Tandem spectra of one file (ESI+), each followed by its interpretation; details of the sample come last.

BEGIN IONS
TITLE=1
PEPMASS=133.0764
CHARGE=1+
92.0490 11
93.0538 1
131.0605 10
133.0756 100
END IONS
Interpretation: Ion formula C8H9N2+; adduct and structure open. Confidence 1.00. It comes off at 36 s.
Fragment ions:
92.0490: C6H6N+
133.0756: C8H9N2+ precursor

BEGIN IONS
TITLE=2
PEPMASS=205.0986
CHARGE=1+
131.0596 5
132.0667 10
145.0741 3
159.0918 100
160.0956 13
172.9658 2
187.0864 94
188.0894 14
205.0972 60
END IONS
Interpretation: Likely formula C11H12N2O2 ([M+H]+, ion C11H13N2O2+). Likely class: Benzimidazoles. Confidence 0.99. It comes off at 42 s.
Fragment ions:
131.0596: C8H7N2+
159.0918: C10H11N2+
187.0864: C11H11N2O+
205.0972: C11H13N2O2+ precursor
Structure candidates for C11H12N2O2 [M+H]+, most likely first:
0.59 4-(1H-benzimidazol-2-yl)butanoic acid, O=C(O)CCCc1nc2ccccc2[nH]1
0.09 4-(1H-pyrrolo[3,2-c]pyridin-4-yl)butanoic acid, O=C(O)CCCc1nccc2[nH]ccc12
0.32 something else

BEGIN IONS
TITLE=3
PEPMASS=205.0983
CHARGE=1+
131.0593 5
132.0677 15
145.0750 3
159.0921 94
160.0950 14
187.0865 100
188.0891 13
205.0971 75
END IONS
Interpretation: Likely formula C11H12N2O2 ([M+H]+, ion C11H13N2O2+). Likely class: Benzimidazoles. Confidence 1.00. It comes off at 44 s.
Fragment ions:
131.0593: C8H7N2+
159.0921: C10H11N2+
187.0865: C11H11N2O+
205.0971: C11H13N2O2+ precursor
Structure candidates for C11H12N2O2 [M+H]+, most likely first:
0.59 4-(1H-benzimidazol-2-yl)butanoic acid, O=C(O)CCCc1nc2ccccc2[nH]1
0.09 4-(1H-pyrrolo[3,2-c]pyridin-4-yl)butanoic acid, O=C(O)CCCc1nccc2[nH]ccc12
0.32 something else

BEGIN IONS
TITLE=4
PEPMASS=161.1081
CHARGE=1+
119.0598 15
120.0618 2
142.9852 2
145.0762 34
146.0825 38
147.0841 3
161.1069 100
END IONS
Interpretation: Likely formula C10H12N2 ([M+H]+, ion C10H13N2+). Confidence 0.99. It comes off at 102 s.
Fragment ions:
119.0598: C7H7N2+
145.0762: C9H9N2+
161.1069: C10H13N2+ precursor
Structure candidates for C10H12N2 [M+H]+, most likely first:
0.35 2-propan-2-yl-1H-benzimidazole, CC(C)c1nc2ccccc2[nH]1
0.04 CC(C)c1cc2cccnc2[nH]1
0.61 something else

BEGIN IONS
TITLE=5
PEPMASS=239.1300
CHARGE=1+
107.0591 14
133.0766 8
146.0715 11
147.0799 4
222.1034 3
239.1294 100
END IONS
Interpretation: Likely formula C14H14N4 ([M+H]+, ion C14H15N4+). Confidence 0.91. It comes off at 128 s.
Fragment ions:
107.0591: C6H7N2+
133.0766: C8H9N2+
146.0715: C8H8N3+
222.1034: C14H12N3+
239.1294: C14H15N4+ precursor
Structure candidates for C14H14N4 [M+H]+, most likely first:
0.24 2-N-(2-methyl-3H-benzimidazol-5-yl)benzene-1,2-diamine, Cc1nc2ccc(Nc3ccccc3N)cc2[nH]1
0.04 4-N-(2-methyl-3H-benzimidazol-5-yl)benzene-1,4-diamine, Cc1nc2ccc(Nc3ccc(N)cc3)cc2[nH]1
0.72 something else
